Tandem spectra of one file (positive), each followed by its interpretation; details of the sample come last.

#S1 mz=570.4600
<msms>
<p mz="89.060" intensity="100" ann="C4H9O2+"/>
<p mz="133.086" intensity="61" ann="C6H13O3+"/>
<p mz="177.113" intensity="21" ann="C8H17O4+"/>
<p mz="371.229" intensity="18" ann="C16H35O9+"/>
<p mz="87.044" intensity="3"/>
<p mz="337.205" intensity="2"/>
</msms>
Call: C29H64NO9+; most likely C29H60O9 as [M+NH4]+. No structure assigned. Likely class: Organooxygen compounds. Estimated probability 0.96. It comes off at 444 s.
Chance of each structure for C29H60O9 [M+NH4]+: CCCCCCCCCCCC(C)OCCOCCOCCOCCOCCOCCOCCOCCO (0.26) | CCCCCCCCCCCCCOCCOCCOCCOCCOCCOCCOCCOCCO (0.14) | CCCCCCCCCCC(CC)OCCOCCOCCOCCOCCOCCOCCOCCO (in silico) (0.04) | CCCCCCC(CCCCCC)OCCOCCOCCOCCOCCOCCOCCOCCO (in silico) (0.03) | something else (0.53)

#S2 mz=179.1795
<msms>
<p mz="81.070" intensity="100" ann="C6H9+ (C7H14 lost)"/>
<p mz="95.086" intensity="69" ann="C7H11+ (C6H12 lost)"/>
<p mz="67.055" intensity="60" ann="C5H7+"/>
<p mz="109.101" intensity="33" ann="C8H13+ (C5H10 lost)"/>
<p mz="155.975" intensity="14"/>
<p mz="123.117" intensity="14" ann="C9H15+ (C4H8 lost)"/>
<p mz="161.133" intensity="10"/>
<p mz="55.055" intensity="8" ann="C4H7+"/>
<p mz="79.054" intensity="6" ann="C6H7+"/>
<p mz="179.180" intensity="6" ann="C13H23+ (precursor)"/>
<p mz="69.070" intensity="5" ann="C5H9+"/>
<p mz="83.086" intensity="5" ann="C6H11+ (C7H12 lost)"/>
<p mz="133.101" intensity="4"/>
<p mz="119.086" intensity="4"/>
<p mz="157.016" intensity="4"/>
<p mz="93.070" intensity="4"/>
<p mz="97.101" intensity="3"/>
<p mz="105.070" intensity="3"/>
<p mz="155.934" intensity="3"/>
<p mz="91.054" intensity="3"/>
<p mz="119.049" intensity="3"/>
<p mz="135.117" intensity="2"/>
</msms>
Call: Ion formula C13H23+; adduct and structure open. Estimated probability 1.00. It comes off at 444 s.

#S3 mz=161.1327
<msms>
<p mz="161.133" intensity="100" ann="C12H17+ (precursor)"/>
<p mz="119.086" intensity="23" ann="C9H11+ (C3H6 lost)"/>
<p mz="133.101" intensity="21" ann="C10H13+ (C2H4 lost)"/>
<p mz="105.070" intensity="15" ann="C8H9+ (C4H8 lost)"/>
<p mz="91.054" intensity="15" ann="C7H7+ (C5H10 lost)"/>
<p mz="79.055" intensity="11" ann="C6H7+ (C6H10 lost)"/>
<p mz="81.070" intensity="11" ann="C6H9+ (C6H8 lost)"/>
<p mz="67.055" intensity="8" ann="C5H7+ (C7H10 lost)"/>
<p mz="93.070" intensity="6" ann="C7H9+ (C5H8 lost)"/>
<p mz="95.086" intensity="5" ann="C7H11+ (C5H6 lost)"/>
<p mz="111.968" intensity="4"/>
<p mz="119.957" intensity="3"/>
<p mz="129.979" intensity="2"/>
<p mz="134.105" intensity="2"/>
<p mz="78.931" intensity="2"/>
<p mz="70.942" intensity="1"/>
<p mz="138.984" intensity="1"/>
<p mz="137.968" intensity="1"/>
<p mz="159.117" intensity="1"/>
<p mz="151.941" intensity="1"/>
<p mz="107.086" intensity="1"/>
<p mz="69.070" intensity="1"/>
</msms>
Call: Ion formula C12H17+; adduct and structure open. Estimated probability 1.00. It comes off at 444 s.
Chance of each structure for C12H18O [M+H-H2O]+: CC1(C)C2CC=C(C3(O)CC3)C1C2 (0.13) | 2-ethenyl-6-ethylidenebicyclo[2.2.2]octan-2-ol, C=CC1(O)CC2CCC1C(=CC)C2 (0.08) | something else (0.79)

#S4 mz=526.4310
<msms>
<p mz="89.060" intensity="100"/>
<p mz="133.086" intensity="71"/>
<p mz="327.202" intensity="35" ann="C14H31O8+"/>
<p mz="341.306" intensity="20"/>
<p mz="177.112" intensity="16"/>
<p mz="88.039" intensity="12"/>
<p mz="106.050" intensity="8"/>
<p mz="155.010" intensity="7"/>
<p mz="184.073" intensity="6"/>
<p mz="104.107" intensity="5"/>
<p mz="71.086" intensity="3"/>
<p mz="283.176" intensity="3"/>
<p mz="221.140" intensity="3"/>
<p mz="57.070" intensity="2"/>
<p mz="95.085" intensity="2"/>
</msms>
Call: C27H60NO8+; most likely C27H56O8 as [M+NH4]+. No structure assigned. Likely class: Organooxygen compounds. Estimated probability 0.96. It comes off at 445 s.
Chance of each structure for C27H56O8 [M+NH4]+: CCCCCCCCCCCCCOCCOCCOCCOCCOCCOCCOCCO (0.19) | CCCCCCCCCCCC(C)OCCOCCOCCOCCOCCOCCOCCO (in silico) (0.10) | something else (0.71)

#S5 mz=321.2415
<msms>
<p mz="321.242" intensity="100" ann="C20H33O3+ (precursor)"/>
<p mz="123.081" intensity="27" ann="C8H11O+"/>
<p mz="265.180" intensity="24" ann="C16H25O3+ (C4H8 lost)"/>
<p mz="179.144" intensity="20" ann="C12H19O+"/>
<p mz="81.070" intensity="5" ann="C6H9+"/>
<p mz="95.086" intensity="4" ann="C7H11+"/>
<p mz="109.101" intensity="3" ann="C8H13+"/>
<p mz="69.070" intensity="3" ann="C5H9+"/>
<p mz="107.087" intensity="3" ann="C8H11+"/>
<p mz="104.949" intensity="3"/>
<p mz="83.086" intensity="3" ann="C6H11+"/>
<p mz="55.949" intensity="2"/>
</msms>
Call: Ion formula C20H33O3+; adduct and structure open. Estimated probability 1.00. It comes off at 445 s.

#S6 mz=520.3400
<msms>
<p mz="184.074" intensity="100" ann="C5H15NO4P+"/>
<p mz="104.107" intensity="66" ann="C5H14NO+"/>
<p mz="86.097" intensity="18" ann="C5H12N+"/>
<p mz="520.339" intensity="14" ann="C26H51NO7P+ (precursor)"/>
<p mz="60.081" intensity="3"/>
<p mz="125.000" intensity="3"/>
<p mz="203.085" intensity="3"/>
<p mz="474.208" intensity="3"/>
<p mz="188.876" intensity="3"/>
<p mz="404.050" intensity="3"/>
<p mz="385.696" intensity="2"/>
<p mz="79.885" intensity="2"/>
</msms>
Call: lysophosphatidylcholine; LPC 18:2; C26H50NO7P; [M+H]+. It comes off at 446 s.

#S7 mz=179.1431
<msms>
<p mz="81.070" intensity="100" ann="C6H9+ (C6H10O lost)"/>
<p mz="179.143" intensity="92" ann="C12H19O+ (precursor)"/>
<p mz="95.086" intensity="89" ann="C7H11+ (C5H8O lost)"/>
<p mz="67.055" intensity="68" ann="C5H7+"/>
<p mz="155.975" intensity="61"/>
<p mz="79.054" intensity="36" ann="C6H7+"/>
<p mz="91.054" intensity="28" ann="C7H7+ (C5H12O lost)"/>
<p mz="133.101" intensity="28" ann="C10H13+ (C2H6O lost)"/>
<p mz="119.086" intensity="28" ann="C9H11+ (C3H8O lost)"/>
<p mz="161.133" intensity="28" ann="C12H17+ (H2O lost)"/>
<p mz="93.070" intensity="25" ann="C7H9+ (C5H10O lost)"/>
<p mz="109.101" intensity="21" ann="C8H13+ (C4H6O lost)"/>
<p mz="97.065" intensity="21" ann="C6H9O+ (C6H10 lost)"/>
<p mz="105.070" intensity="19" ann="C8H9+ (C4H10O lost)"/>
<p mz="83.049" intensity="18" ann="C5H7O+ (C7H12 lost)"/>
<p mz="83.086" intensity="16" ann="C6H11+ (C6H8O lost)"/>
<p mz="69.070" intensity="11" ann="C5H9+"/>
<p mz="119.049" intensity="10"/>
<p mz="55.055" intensity="10" ann="C4H7+"/>
<p mz="113.096" intensity="10" ann="C7H13O+ (C5H6 lost)"/>
<p mz="132.959" intensity="10"/>
<p mz="102.948" intensity="10"/>
</msms>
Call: Ion formula C12H19O+; adduct and structure open. Estimated probability 0.99. It comes off at 452 s.

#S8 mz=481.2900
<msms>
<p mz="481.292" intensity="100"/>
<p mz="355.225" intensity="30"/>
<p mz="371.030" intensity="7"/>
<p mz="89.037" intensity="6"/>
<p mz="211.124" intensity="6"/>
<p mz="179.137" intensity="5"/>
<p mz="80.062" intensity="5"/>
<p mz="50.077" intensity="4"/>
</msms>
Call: No confident match or formula. It comes off at 466 s.

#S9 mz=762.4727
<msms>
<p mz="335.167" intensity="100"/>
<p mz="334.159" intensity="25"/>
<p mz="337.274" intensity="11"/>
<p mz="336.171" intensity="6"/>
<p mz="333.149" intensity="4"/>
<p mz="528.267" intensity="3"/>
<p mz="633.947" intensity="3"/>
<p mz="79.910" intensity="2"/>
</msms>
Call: Unassigned. It comes off at 467 s.

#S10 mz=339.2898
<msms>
<p mz="339.290" intensity="100" ann="C21H39O3+ (precursor)"/>
<p mz="69.070" intensity="48" ann="C5H9+"/>
<p mz="83.086" intensity="42" ann="C6H11+"/>
<p mz="95.086" intensity="40" ann="C7H11+"/>
<p mz="81.070" intensity="34" ann="C6H9+"/>
<p mz="97.101" intensity="30" ann="C7H13+"/>
<p mz="67.055" intensity="22" ann="C5H7+"/>
<p mz="121.101" intensity="22" ann="C9H13+"/>
<p mz="55.055" intensity="22" ann="C4H7+"/>
<p mz="109.101" intensity="21" ann="C8H13+"/>
<p mz="57.070" intensity="20" ann="C4H9+"/>
<p mz="57.034" intensity="20" ann="C3H5O+"/>
<p mz="135.117" intensity="18" ann="C10H15+"/>
<p mz="93.070" intensity="14" ann="C7H9+"/>
<p mz="107.086" intensity="13" ann="C8H11+"/>
<p mz="71.086" intensity="11" ann="C5H11+"/>
<p mz="111.117" intensity="10" ann="C8H15+"/>
<p mz="265.253" intensity="8" ann="C18H33O+ (C3H6O2 lost)"/>
<p mz="149.133" intensity="8" ann="C11H17+"/>
<p mz="79.055" intensity="8" ann="C6H7+"/>
<p mz="123.117" intensity="7" ann="C9H15+"/>
<p mz="97.065" intensity="7" ann="C6H9O+"/>
</msms>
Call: Ion formula C21H39O3+; adduct and structure open. Likely class: Glycerolipids. Estimated probability 1.00. It comes off at 469 s.

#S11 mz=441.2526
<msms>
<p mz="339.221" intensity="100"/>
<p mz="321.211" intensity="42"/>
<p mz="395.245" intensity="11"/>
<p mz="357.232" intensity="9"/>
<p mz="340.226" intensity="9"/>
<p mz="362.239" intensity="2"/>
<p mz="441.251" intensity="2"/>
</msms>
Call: Not annotated. It comes off at 470 s.

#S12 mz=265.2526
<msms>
<p mz="265.253" intensity="100" ann="C18H33O+ (precursor)"/>
<p mz="95.086" intensity="57" ann="C7H11+"/>
<p mz="69.070" intensity="55" ann="C5H9+"/>
<p mz="121.101" intensity="53" ann="C9H13+"/>
<p mz="83.086" intensity="51" ann="C6H11+"/>
<p mz="81.070" intensity="48" ann="C6H9+"/>
<p mz="135.117" intensity="42" ann="C10H15+"/>
<p mz="97.101" intensity="37" ann="C7H13+"/>
<p mz="109.101" intensity="33" ann="C8H13+"/>
<p mz="67.055" intensity="31" ann="C5H7+"/>
<p mz="247.242" intensity="28" ann="C18H31+ (H2O lost)"/>
<p mz="93.070" intensity="20" ann="C7H9+"/>
<p mz="111.117" intensity="19" ann="C8H15+"/>
<p mz="149.133" intensity="18" ann="C11H17+"/>
<p mz="107.086" intensity="18" ann="C8H11+"/>
<p mz="55.055" intensity="18" ann="C4H7+"/>
<p mz="57.070" intensity="15" ann="C4H9+"/>
<p mz="123.117" intensity="12" ann="C9H15+"/>
<p mz="97.065" intensity="11" ann="C6H9O+"/>
<p mz="79.054" intensity="11" ann="C6H7+"/>
<p mz="71.086" intensity="9" ann="C5H11+"/>
<p mz="111.081" intensity="9" ann="C7H11O+"/>
</msms>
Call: Ion formula C18H33O+; adduct and structure open. Likely class: Fatty Acyls. Estimated probability 1.00. It comes off at 470 s.

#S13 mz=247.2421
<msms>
<p mz="121.101" intensity="100" ann="C9H13+"/>
<p mz="247.242" intensity="95" ann="C18H31+ (precursor)"/>
<p mz="135.117" intensity="72" ann="C10H15+"/>
<p mz="81.070" intensity="38" ann="C6H9+"/>
<p mz="95.086" intensity="37" ann="C7H11+"/>
<p mz="93.070" intensity="34" ann="C7H9+"/>
<p mz="107.086" intensity="34" ann="C8H11+"/>
<p mz="67.055" intensity="28" ann="C5H7+"/>
<p mz="149.133" intensity="27" ann="C11H17+ (C7H14 lost)"/>
<p mz="124.087" intensity="23"/>
<p mz="109.101" intensity="22" ann="C8H13+"/>
<p mz="79.054" intensity="22" ann="C6H7+"/>
<p mz="163.148" intensity="12" ann="C12H19+ (C6H12 lost)"/>
<p mz="83.086" intensity="11" ann="C6H11+"/>
<p mz="123.117" intensity="9" ann="C9H15+"/>
<p mz="69.070" intensity="9" ann="C5H9+"/>
<p mz="55.055" intensity="6" ann="C4H7+"/>
<p mz="97.101" intensity="5" ann="C7H13+"/>
<p mz="177.163" intensity="5" ann="C13H21+ (C5H10 lost)"/>
<p mz="165.164" intensity="5" ann="C12H21+ (C6H10 lost)"/>
<p mz="57.070" intensity="5" ann="C4H9+"/>
<p mz="122.104" intensity="5"/>
</msms>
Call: Ion formula C18H31+; adduct and structure open. Estimated probability 1.00. It comes off at 471 s.

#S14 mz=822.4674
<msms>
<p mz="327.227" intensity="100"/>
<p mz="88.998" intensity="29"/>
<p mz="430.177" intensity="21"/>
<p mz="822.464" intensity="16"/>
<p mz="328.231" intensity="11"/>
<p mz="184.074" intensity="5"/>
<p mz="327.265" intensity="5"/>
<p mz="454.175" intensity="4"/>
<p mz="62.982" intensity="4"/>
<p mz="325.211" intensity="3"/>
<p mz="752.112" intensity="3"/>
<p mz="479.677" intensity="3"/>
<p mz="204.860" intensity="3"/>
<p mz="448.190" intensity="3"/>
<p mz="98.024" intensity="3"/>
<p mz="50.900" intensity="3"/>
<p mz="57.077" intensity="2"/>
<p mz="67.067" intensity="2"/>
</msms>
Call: Unassigned. It comes off at 475 s.

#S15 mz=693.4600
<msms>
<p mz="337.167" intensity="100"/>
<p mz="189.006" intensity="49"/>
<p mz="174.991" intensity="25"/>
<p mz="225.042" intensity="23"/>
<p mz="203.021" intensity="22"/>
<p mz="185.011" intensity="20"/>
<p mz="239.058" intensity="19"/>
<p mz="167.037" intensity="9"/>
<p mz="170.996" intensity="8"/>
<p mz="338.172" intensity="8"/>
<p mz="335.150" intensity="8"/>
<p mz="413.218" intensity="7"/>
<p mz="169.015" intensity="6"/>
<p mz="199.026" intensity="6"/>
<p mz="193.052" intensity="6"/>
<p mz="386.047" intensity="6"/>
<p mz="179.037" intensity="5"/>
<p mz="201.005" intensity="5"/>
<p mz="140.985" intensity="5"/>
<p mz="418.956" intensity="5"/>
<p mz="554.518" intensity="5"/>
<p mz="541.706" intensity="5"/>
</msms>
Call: Unknown. It comes off at 475 s.

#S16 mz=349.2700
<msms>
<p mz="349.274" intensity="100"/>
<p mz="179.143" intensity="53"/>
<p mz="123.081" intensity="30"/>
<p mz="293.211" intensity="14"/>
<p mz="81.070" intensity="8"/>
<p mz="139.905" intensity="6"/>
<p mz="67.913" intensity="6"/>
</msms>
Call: Unassigned. It comes off at 478 s.

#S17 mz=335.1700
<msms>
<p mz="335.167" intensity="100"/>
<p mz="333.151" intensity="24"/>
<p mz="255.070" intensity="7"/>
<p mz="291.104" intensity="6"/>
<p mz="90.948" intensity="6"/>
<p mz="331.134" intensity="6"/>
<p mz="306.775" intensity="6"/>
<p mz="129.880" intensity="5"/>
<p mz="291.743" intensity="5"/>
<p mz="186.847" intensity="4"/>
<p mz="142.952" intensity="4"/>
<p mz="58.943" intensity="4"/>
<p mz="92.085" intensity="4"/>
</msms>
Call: Not annotated. It comes off at 485 s.

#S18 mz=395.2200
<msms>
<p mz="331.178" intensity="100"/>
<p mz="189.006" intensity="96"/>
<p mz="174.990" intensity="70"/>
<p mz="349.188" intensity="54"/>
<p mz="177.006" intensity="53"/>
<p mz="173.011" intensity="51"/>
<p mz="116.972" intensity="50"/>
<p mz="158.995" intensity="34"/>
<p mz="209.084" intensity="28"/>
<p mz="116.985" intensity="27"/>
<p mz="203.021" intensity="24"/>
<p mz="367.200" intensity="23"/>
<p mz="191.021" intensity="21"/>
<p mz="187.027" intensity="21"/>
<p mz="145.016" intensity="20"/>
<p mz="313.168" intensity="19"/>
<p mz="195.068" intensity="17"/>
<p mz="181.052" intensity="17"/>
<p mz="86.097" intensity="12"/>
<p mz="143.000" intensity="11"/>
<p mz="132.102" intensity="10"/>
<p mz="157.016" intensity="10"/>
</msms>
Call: No confident match or formula. It comes off at 494 s.

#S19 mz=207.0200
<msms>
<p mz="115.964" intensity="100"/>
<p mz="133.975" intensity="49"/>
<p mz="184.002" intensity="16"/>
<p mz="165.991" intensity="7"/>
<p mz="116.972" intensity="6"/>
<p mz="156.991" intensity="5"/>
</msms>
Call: Unknown. It comes off at 498 s.

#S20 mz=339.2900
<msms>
<p mz="339.289" intensity="100" ann="C21H39O3+ (precursor)"/>
<p mz="69.070" intensity="59" ann="C5H9+"/>
<p mz="83.086" intensity="55" ann="C6H11+"/>
<p mz="95.086" intensity="53" ann="C7H11+"/>
<p mz="97.101" intensity="49" ann="C7H13+"/>
<p mz="81.070" intensity="47" ann="C6H9+"/>
<p mz="191.001" intensity="43"/>
<p mz="57.070" intensity="27" ann="C4H9+"/>
<p mz="67.055" intensity="26" ann="C5H7+"/>
<p mz="55.055" intensity="25" ann="C4H7+"/>
<p mz="135.117" intensity="24" ann="C10H15+"/>
<p mz="176.986" intensity="20"/>
<p mz="93.070" intensity="19" ann="C7H9+"/>
<p mz="57.034" intensity="18" ann="C3H5O+"/>
<p mz="121.101" intensity="18" ann="C9H13+"/>
<p mz="109.101" intensity="18" ann="C8H13+"/>
<p mz="71.086" intensity="17" ann="C5H11+"/>
<p mz="205.017" intensity="17"/>
<p mz="111.117" intensity="16" ann="C8H15+"/>
<p mz="107.086" intensity="16" ann="C8H11+"/>
<p mz="123.117" intensity="15" ann="C9H15+"/>
<p mz="241.053" intensity="13"/>
</msms>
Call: Ion formula C21H39O3+; adduct and structure open. Likely class: Glycerolipids. Estimated probability 1.00. It comes off at 499 s.

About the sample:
Source: Mus musculus
Acquired on: Q Exactive
Study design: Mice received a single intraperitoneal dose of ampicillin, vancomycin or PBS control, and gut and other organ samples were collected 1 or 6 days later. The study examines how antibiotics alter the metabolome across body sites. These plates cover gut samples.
Material: stomach
Method: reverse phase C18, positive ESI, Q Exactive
Extract: methanol-water (1:1)
Title: ABX 3D Mouse Plates 1-16
